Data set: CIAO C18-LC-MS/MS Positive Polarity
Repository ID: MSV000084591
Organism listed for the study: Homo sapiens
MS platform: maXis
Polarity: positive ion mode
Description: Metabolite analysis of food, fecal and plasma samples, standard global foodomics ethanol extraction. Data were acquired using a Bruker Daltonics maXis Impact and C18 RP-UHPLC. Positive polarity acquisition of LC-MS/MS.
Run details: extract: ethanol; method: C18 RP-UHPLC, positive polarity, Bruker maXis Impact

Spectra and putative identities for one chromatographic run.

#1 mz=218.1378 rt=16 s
70.0636   551 <C4H8N+> | 82.0637   1230 <C5H8N+> | 84.0797   2142 <C5H10N+> | 98.0954   1318 <C6H12N+> | 100.0743   3450 <C5H10NO+>
101.0592   2137 <C5H9O2+> | 110.0951   752 <C7H12N+> | 112.0776   561 | 118.0830   865 | 123.0802   638
142.0841   1138 <C7H12NO2+> | 182.1133   1365 | 200.1252   3496 <C10H18NO3+> | 218.1371   10000 <precursor>
Assignment: The ion is C10H20NO4+. Estimated probability 0.98.

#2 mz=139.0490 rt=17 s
66.0323   1527 <C4H4N+> | 72.9343   529 | 92.0329   618 | 93.0432   10000 <C5H5N2+> | 95.0592   1799 <C5H7N2+>
96.0435   584 | 96.0687   591 | 97.0375   1399 <C4H5N2O+> | 110.0278   672 | 119.0323   828
121.0378   6191 <C6H5N2O+> | 123.0522   685 | 137.0442   1290 | 139.0474   1290
Assignment: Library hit: Urocanic acid; C6H6N2O2; [M+H]+; O=C(O)C=Cc1c[nH]cn1. Belongs to Organoheterocyclic compounds / Azoles.

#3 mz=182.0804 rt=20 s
91.0530   10000 <C7H7+ benzyl/tropylium> | 92.0561   714 | 95.0479   4575 <C6H7O+ from *c1ccc(O)cc1> | 107.0477   2241 <C7H7O+ hydroxybenzyl> | 118.0644   479 <C8H8N+>
119.0483   5806 <C8H7O+> | 120.0505   844 | 123.0425   5068 | 123.0786   852 | 124.0459   413
136.0746   5405 <C8H10NO+ tyrosine immonium> | 137.0789   586 | 147.0427   575 <C9H7O2+>
Assignment: Neutral formula C9H11NO3 ([M+H]+); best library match Tyrosine, SMILES NC(Cc1ccc(O)cc1)C(=O)O. Compound class: Organic acids and derivatives > Carboxylic acids and derivatives.

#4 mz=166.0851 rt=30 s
77.0373   530 | 79.0529   410 <C6H7+ from *c1ccccc1> | 91.0527   989 <C7H7+ benzyl/tropylium> | 93.0688   834 <C7H9+ from *Cc1ccccc1> | 103.0530   8896 <C8H7+>
104.0567   975 | 120.0795   10000 <C8H10N+ phenylalanine immonium> | 121.0831   1085
Assignment: [M+H]+, C9H11NO2, NC(Cc1ccccc1)C(=O)O, Phenylalanine [level 2]. (Organic acids and derivatives > Carboxylic acids and derivatives)

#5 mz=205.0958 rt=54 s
115.0549   1483 | 117.0607   698 | 118.0643   10000 <C8H8N+ from *c1c[nH]c2ccccc12> | 119.0680   732 | 123.0788   635
130.0642   1785 <C9H8N+ indolylmethyl (quinolinium)> | 132.0802   2218 <C9H10N+ from *Cc1c[nH]c2ccccc12> | 142.0636   2079 <C10H8N+> | 143.0717   4236 <C10H9N+•> | 144.0786   3738 <C10H10N+>
146.0586   5845 <C9H8NO+> | 155.0573   679 | 170.0603   1731 | 188.0717   781
Assignment: Putatively Tryptophan (C11H12N2O2, [M+H]+): NC(Cc1c[nH]c2ccccc12)C(=O)O. Class: Indoles and derivatives.

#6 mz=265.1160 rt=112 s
84.0439   4983 <C4H6NO+> | 91.0530   5215 <C7H7+ benzyl/tropylium> | 92.0560   449 | 107.0887   403 | 123.0778   731
130.0488   10000 <C5H8NO3+ from *C(CCC(N)=O)C(=O)O> | 131.0494   478 | 136.0728   851 | 147.0769   997 | 163.1081   565
179.1030   594
Assignment: Putatively Phenylacetylglutamine (C13H16N2O4, [M+H]+): NC(=O)CCC(NC(=O)Cc1ccccc1)C(=O)O. (Organic acids and derivatives / Carboxylic acids and derivatives)

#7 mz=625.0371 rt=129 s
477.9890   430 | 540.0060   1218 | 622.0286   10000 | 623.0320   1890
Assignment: Unassigned.

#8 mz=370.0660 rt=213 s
108.0431   5571 <C6H6NO+> | 110.0590   4060 | 121.0515   1044 | 126.0541   5269 | 136.0492   754
138.0537   9980 | 139.0598   1310 | 170.0257   10000 | 171.0281   806 | 181.0388   1984
201.0462   4155 | 322.0612   1072 | 337.0858   1196 <C15H13F2N3O4+•> | 370.0663   4021 <precursor>
Assignment: Ion C15H14F2N3O4S+, likely [M+H]+ of C15H13F2N3O4S; structure open. Likely class: Benzimidazoles. Estimated probability 0.96.
Chance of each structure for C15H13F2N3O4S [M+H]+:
- COc1c(CS(=O)c2nc3ccc(OC(F)F)cc3[nH]2)[nH]ccc1=O (30%)
- COc1c(CSc2nc3cc(O)c(OC(F)F)cc3[nH]2)[nH]ccc1=O (in silico) (3%)
- other (67%)

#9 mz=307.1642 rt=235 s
83.0846   776 <C6H11+> | 122.0586   421 <C7H8NO+> | 124.0744   804 <C7H10NO+> | 126.0899   1874 <C7H12NO+> | 136.0745   7012 <C8H10NO+>
137.0780   727 | 138.0901   5371 <C8H12NO+> | 152.0686   919 <C8H10NO2+> | 164.0694   10000 <C9H10NO2+> | 165.0717   826
166.0849   1692 <C9H12NO2+> | 182.0809   428
Assignment: The ion is C16H23N2O4+. Estimated probability 0.99.

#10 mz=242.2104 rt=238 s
81.0690   1096 <C6H9+> | 83.0845   591 <C6H11+> | 93.0689   455 <C7H9+> | 95.0848   806 <C7H11+> | 105.0687   755 <C8H9+>
109.1000   877 <C8H13+> | 119.0871   621 | 121.1019   519 | 123.0792   464 | 123.1148   570 <C9H15+>
133.1001   889 <C10H13+> | 139.0058   517 | 224.2001   1066 <C14H26NO+> | 242.2100   10000 <precursor>
Assignment: The ion is C14H28NO2+. Estimated probability 0.99.

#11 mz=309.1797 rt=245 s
83.0846   4829 <C6H11+> | 95.0846   710 <C7H11+> | 123.0797   724 | 124.0751   1039 <C7H10NO+> | 126.0902   10000 <C7H12NO+>
138.0893   4482 <C8H12NO+> | 148.0757   779 | 166.0847   9731 <C9H12NO2+> | 167.0884   867 | 249.1594   606
263.1752   551 | 291.1697   1782 | 292.1727   573 | 307.1498   875
Assignment: Formula C16H24N2O4 ([M+H]+), rings plus double bonds: 6. No structure assigned.

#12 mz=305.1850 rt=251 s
95.0842   745 <C7H11+> | 108.0794   1627 <C7H10N+> | 120.0786   1083 <C8H10N+> | 121.0873   649 | 124.0745   1666 <C7H10NO+>
138.0901   2097 <C8H12NO+> | 162.0887   621 <C10H12NO+> | 166.0848   1377 <C9H12NO2+> | 167.0914   484 | 180.1001   10000 <C10H14NO2+>
181.1044   812 | 245.1635   1636 <C15H21N2O+>
Assignment: The ion is C17H25N2O3+. Estimated probability 0.98.

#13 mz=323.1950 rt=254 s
95.0859   656 | 108.0794   8389 <C7H10N+> | 124.0738   1041 <C7H10NO+> | 138.0896   2360 <C8H12NO+> | 150.0903   828 <C9H12NO+>
156.1006   1132 <C8H14NO2+> | 162.0906   672 <C10H12NO+> | 166.0845   2368 <C9H12NO2+> | 167.0936   674 | 168.1007   5610 <C9H14NO2+>
169.1043   664 | 180.1008   10000 <C10H14NO2+> | 181.1030   717 | 245.1639   2340 <C15H21N2O+>
Assignment: Best ion formula, uncertain: C17H27N2O4+. Estimated probability 0.64.

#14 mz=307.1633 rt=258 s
108.0427   3091 <C6H6NO+> | 122.0589   10000 <C7H8NO+> | 136.0758   3242 | 138.0895   5366 <C8H12NO+> | 140.1044   2009 <C8H14NO+>
150.0533   4587 <C8H8NO2+> | 164.0696   2384 <C9H10NO2+> | 174.0891   3384 <C11H12NO+> | 180.1007   2688 <C10H14NO2+> | 202.1219   3052 <C13H16NO+>
216.1373   2255 <C14H18NO+> | 230.1157   4500 <C14H16NO2+> | 244.1336   5083 | 272.1265   3132 <C16H18NO3+>
Assignment: The ion is C16H23N2O4+. Estimated probability 0.96.

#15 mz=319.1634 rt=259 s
106.0638   676 <C7H8N+> | 134.0586   1711 <C8H8NO+> | 135.0658   1174 <C8H9NO+•> | 148.0742   10000 <C9H10NO+> | 149.0800   1499
166.0848   6484 <C9H12NO2+> | 176.0698   2168 <C10H10NO2+> | 194.0797   6353 <C10H12NO3+> | 195.0825   668 | 259.1397   566 <C15H19N2O2+>
Assignment: Ion C17H23N2O4+, likely [M+H]+ of C17H22N2O4; structure open. Estimated probability 0.88.

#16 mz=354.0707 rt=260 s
108.0429   5249 <C6H6NO+> | 110.0584   5039 <C6H8NO+> | 121.0507   558 | 126.0534   6304 <C6H8NO2+ from *c1[nH]ccc(=O)c1OC> | 136.0471   883
138.0533   9414 <C7H8NO2+ from *Cc1[nH]ccc(=O)c1OC> | 139.0586   811 | 170.0255   10000 | 171.0285   953 | 185.0505   5044 <C8H7F2N2O+ from *c1nc2ccc(OC(F)F)cc2[nH]1>
306.0673   975 | 320.0840   620 | 321.0900   1133 <C15H13F2N3O3+•> | 354.0706   2974 <precursor>
Assignment: [M+H]+, C15H13F2N3O3S, COc1c(CSc2nc3ccc(OC(F)F)cc3[nH]2)[nH]ccc1=O, 4'-O-Demethyl pantoprazole sulfide [level 2]

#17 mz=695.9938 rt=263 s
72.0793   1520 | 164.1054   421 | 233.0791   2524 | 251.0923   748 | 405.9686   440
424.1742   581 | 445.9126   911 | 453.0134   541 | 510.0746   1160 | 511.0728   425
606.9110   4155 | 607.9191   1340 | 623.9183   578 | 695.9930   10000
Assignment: No annotation.

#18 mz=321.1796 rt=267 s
83.0844   1545 <C6H11+> | 108.0795   7432 <C7H10N+> | 109.0831   569 | 126.0897   3042 <C7H12NO+> | 136.0741   7002 <C8H10NO+>
150.0899   10000 <C9H12NO+> | 151.0925   816 | 168.1003   6157 <C9H14NO2+> | 169.1044   578 | 178.0850   3066 <C10H12NO2+>
196.0955   1902 <C10H14NO3+> | 233.1638   761 <C14H21N2O+> | 275.1739   713 <C16H23N2O2+> | 307.0751   1362
Assignment: The ion is C17H25N2O4+. Estimated probability 1.00.

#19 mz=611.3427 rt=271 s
180.1010   1261 <C10H14NO2+> | 301.1526   1572 <C17H21N2O3+> | 323.1445   649 | 329.1522   1130 <C23H21O2+> | 343.1653   1199 <C24H23O2+>
344.1726   4336 <C22H22N3O+> | 345.1783   1100 | 466.2343   989 <C31H32NO3+> | 468.2486   10000 <C31H34NO3+> | 469.2517   2649
486.2501   615 | 593.3334   5479 | 594.3363   2385 | 607.9436   711
Assignment: Ion C33H47N4O7+, likely [M+H]+ of C33H46N4O7; structure open. Likely class: Tetrapyrroles and derivatives. Estimated probability 0.96.
Chance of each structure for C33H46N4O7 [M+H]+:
- CCC1C(C=C2NC(Cc3[nH]c(CC4NC(=O)C(C(C)O)=C4C)c(C)c3CCC(=O)O)=C(CCC(=O)O)C2C)NC(=O)C1C (6%)
- CC=C1C(O)NC(Cc2[nH]c(C=c3[nH]c(=C(O)C4NC(=O)C(C)C4CC)c(C)c3CCC(=O)O)c(CCC(=O)O)c2C)C1C (6%)
- other (88%)

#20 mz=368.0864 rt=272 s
92.0482   9395 <C6H6N+> | 122.0587   5688 | 123.0413   467 | 137.0457   922 | 138.0533   1670 <C7H8NO2+ from *c1nccc(OC)c1OC>
140.0688   464 | 152.0689   10000 <C8H10NO2+ from *Cc1nccc(OC)c1OC> | 153.0735   1045 | 154.0299   701 | 184.0412   8989
185.0487   2666 | 320.0805   808 <C15H12F2N3O3+> | 335.1029   552 | 368.0871   2532 <precursor>
Assignment: Pantoprazole sulfide, C16H15F2N3O3S, [M+H]+, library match (level 2). SMILES COc1ccnc(CSc2nc3cc(OC(F)F)ccc3[nH]2)c1OC

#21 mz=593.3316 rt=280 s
343.1636   5068 | 344.1713   10000 <C22H22N3O+> | 345.1778   5469 <C19H25N2O4+> | 346.1806   1013 | 468.2473   1791
469.2542   1730 <C28H37O6+> | 470.2629   8643 | 471.2664   2036 | 593.3316   3506 <precursor>
Assignment: Ion C33H45N4O6+, likely [M+H]+ of C33H44N4O6; structure open. Likely class: Tetrapyrroles and derivatives. Estimated probability 0.99.
Chance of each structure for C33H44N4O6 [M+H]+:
- Urobilinogen, CCC1=C(C)C(Cc2[nH]c(Cc3[nH]c(CC4NC(=O)C(C)=C4CC)c(C)c3CCC(=O)O)c(CCC(=O)O)c2C)NC1=O (49%)
- CCC1=C(C)C(Cc2[nH]c(Cc3[nH]c(CC4NC(=O)C(CC)=C4C)c(C)c3CCC(=O)O)c(CCC(=O)O)c2C)NC1=O (3%)
- CCC=C(C)C(Cc1[nH]c(C=C2N=C(CC3NC(=O)C(C)=C3CC)C(C)=C2CCC(=O)O)c(CCC(=O)O)c1C)NC=O (3%)
- other (45%)

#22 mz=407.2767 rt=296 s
145.0990   3027 <C11H13+> | 147.1160   1915 <C11H15+> | 159.1156   1709 <C12H15+> | 161.1316   1606 <C12H17+> | 185.1311   1558 <C14H17+>
197.1287   2086 | 199.1472   1519 <C15H19+> | 243.1380   4553 | 307.2401   4890 <C23H31+> | 325.2513   2236 <C23H33O+>
335.2344   3420 <C24H31O+> | 353.2456   10000 <C24H33O2+> | 354.2490   1857 | 371.2547   3176 <C24H35O3+>
Assignment: [M+H]+ of C24H38O5: 3-alpha-7-beta-12-keto, CC(CCC(=O)O)C1CCC2C3C(O)CC4CC(O)CCC4(C)C3CC(=O)C12C, or an isomer much like it. Likely class: Steroids and steroid derivatives. Estimated probability 0.93.
Chance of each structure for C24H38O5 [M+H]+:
- 3-alpha-7-beta-12-keto, CC(CCC(=O)O)C1CCC2C3C(O)CC4CC(O)CCC4(C)C3CC(=O)C12C (39%)
- CC(CCC(=O)O)C1CC(=O)C2C3CCC4CC(O)CCC4(C)C3CC(O)C12C (3%)
- other (58%)

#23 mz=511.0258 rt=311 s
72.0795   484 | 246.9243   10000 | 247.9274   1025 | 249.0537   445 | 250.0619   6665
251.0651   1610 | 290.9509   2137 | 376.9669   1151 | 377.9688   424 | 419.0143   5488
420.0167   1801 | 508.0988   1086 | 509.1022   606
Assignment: No annotation.

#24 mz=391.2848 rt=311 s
133.1001   2112 <C10H13+> | 135.1156   2186 <C10H15+> | 145.1003   2554 <C11H13+> | 147.1158   4294 <C11H15+> | 159.1138   2751
161.1314   3494 <C12H17+> | 193.1217   1526 <C12H17O2+> | 199.1467   2610 <C15H19+> | 213.1631   1976 <C16H21+> | 227.1809   2434
309.2562   1514 <C23H33+> | 337.2509   1920 <C24H33O+> | 355.2632   10000 | 356.2640   3311
Assignment: Level 2: cholic acid | C24H40O5 | [M+H-H2O]+ | CC(CCC(=O)O)C1CCC2C3C(O)CC4CC(O)CCC4(C)C3CC(O)C12C Alternative with the same formula: 6a,12a-Dihydroxylithocholic acid (CC(CCC(=O)O)C1CCC2C3CC(O)C4CC(O)CCC4(C)C3CC(O)C12C). Compound class: Lipids and lipid-like molecules > Steroids and steroid derivatives.

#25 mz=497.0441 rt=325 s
246.9243   10000 | 264.0779   3381 | 265.0494   1189 | 266.0569   4919 | 267.0591   1006
267.1217   911 | 290.9484   4609 | 291.9529   1044 | 309.0752   2233 | 310.0805   2715
391.9540   897 <C14H5BrF2N5O2+> | 392.9597   1058 <C12H4BrF2N8O+> | 435.0101   1329 <C15H10BrF2N8O+> | 479.0363   2394 <C17H14BrF2N8O2+>
Assignment: Formula C17H15BrF2N8O3 ([M+H]+), rings plus double bonds: 13. No structure assigned.

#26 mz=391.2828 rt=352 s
107.0848   1497 <C8H11+> | 121.0999   1514 <C9H13+> | 133.0995   1527 <C10H13+> | 145.0998   1882 <C11H13+> | 147.1157   2803 <C11H15+>
161.1302   2168 <C12H17+> | 199.1466   1636 <C15H19+> | 201.1615   2678 <C15H21+> | 213.1628   1803 <C16H21+> | 215.1781   10000 <C16H23+>
309.2561   3777 <C23H33+> | 327.2665   7344 <C23H35O+> | 337.2513   2030 <C24H33O+> | 355.2618   4485 <C24H35O2+>
Assignment: 12-Ketolithocholic acid, C24H38O4, [M+H]+, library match (level 2). SMILES CC(CCC(=O)O)C1CCC2C3CCC4CC(O)CCC4(C)C3CC(=O)C12C. Belongs to Steroids and steroid derivatives.

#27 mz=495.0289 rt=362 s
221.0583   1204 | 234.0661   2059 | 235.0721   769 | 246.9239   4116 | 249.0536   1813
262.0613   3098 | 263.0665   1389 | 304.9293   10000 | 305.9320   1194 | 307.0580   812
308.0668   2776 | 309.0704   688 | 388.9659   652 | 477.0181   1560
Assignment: No annotation.

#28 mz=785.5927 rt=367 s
339.2663   1571 <C24H35O+> | 340.2712   475 | 355.2618   660 <C24H35O2+> | 357.2776   10000 <C24H37O2+> | 358.2810   2524
373.2721   839 <C24H37O3+> | 375.2881   782 <C24H39O3+>
Assignment: The ion is C48H81O8+. Likely class: Steroids and steroid derivatives. Estimated probability 1.00.
Chance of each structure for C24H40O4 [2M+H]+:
- Deoxycholic acid, CC(CCC(=O)O)C1CCC2C3CCC4CC(O)CCC4(C)C3CC(O)C12C (30%)
- ChenoDeoxyCholic acid, CC(CCC(=O)O)C1CCC2C3C(O)CC4CC(O)CCC4(C)C3CCC12C (13%)
- Hyodeoxycholic acid, CC(CCC(=O)O)C1CCC2C3CC(O)C4CC(O)CCC4(C)C3CCC12C (5%)
- CC(CCC(=O)O)C1CCC2C3CCC4CC(O)CCC4(C)C3C(O)CC12C (4%)
- 1beta,3alpha-Dihydroxy-5beta-cholan-24-oic Acid, CC(CCC(=O)O)C1CCC2C3CCC4CC(O)CC(O)C4(C)C3CCC12C (3%)
- other (45%)

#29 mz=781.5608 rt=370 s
309.2563   5312 <C23H33+> | 310.2597   1383 | 327.2677   401 | 337.2513   2086 <C24H33O+> | 338.2557   500
355.2625   8408 | 356.2657   2209 | 357.2750   557 <C24H37O2+> | 373.2717   10000 <C24H37O3+> | 374.2751   2617
391.2833   4028 <C24H39O4+> | 392.2853   853
Assignment: The ion is C48H77O8+. Likely class: Steroids and steroid derivatives. Estimated probability 1.00.

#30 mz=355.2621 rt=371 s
95.0851   2450 <C7H11+> | 107.0837   3218 <C8H11+> | 135.1163   3433 <C10H15+> | 145.0998   8081 <C11H13+> | 147.1155   3547 <C11H15+>
149.1307   6641 <C11H17+> | 159.1148   2781 <C12H15+> | 161.1312   3452 <C12H17+> | 199.1468   3250 <C15H19+> | 201.1627   2800 <C15H21+>
215.1769   2544 <C16H23+> | 309.2561   10000 <C23H33+> | 310.2581   2441 | 355.2640   2805
Assignment: The ion is C24H35O2+. Likely class: Steroids and steroid derivatives. Possibly formed in the source. Estimated probability 1.00.

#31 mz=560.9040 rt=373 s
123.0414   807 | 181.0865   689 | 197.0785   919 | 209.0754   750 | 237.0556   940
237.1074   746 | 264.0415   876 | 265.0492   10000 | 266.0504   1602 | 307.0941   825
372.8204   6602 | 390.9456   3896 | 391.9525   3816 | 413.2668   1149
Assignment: No annotation.

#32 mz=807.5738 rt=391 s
357.2760   516 <C24H37O2+> | 413.2637   2983 | 414.2679   983 | 415.2808   10000 | 416.2842   2496
417.2851   451 | 433.2919   1357 <C26H41O5+>
Assignment: The ion is C48H80NaO8+. Likely class: Steroids and steroid derivatives. Estimated probability 1.00.

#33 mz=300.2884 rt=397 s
81.0686   196 <C6H9+> | 85.1006   195 <C6H13+> | 95.0848   249 <C7H11+> | 97.0623   191 | 104.0689   2007 <C4H10NO2+>
105.0715   170 | 107.0840   153 <C8H11+> | 109.0989   186 <C8H13+> | 121.0987   201 <C9H13+> | 123.0789   510
139.0738   191 | 159.1128   143 | 282.2793   382 | 300.2886   10000 <precursor>
Assignment: The ion is C18H38NO2+. Estimated probability 0.97.
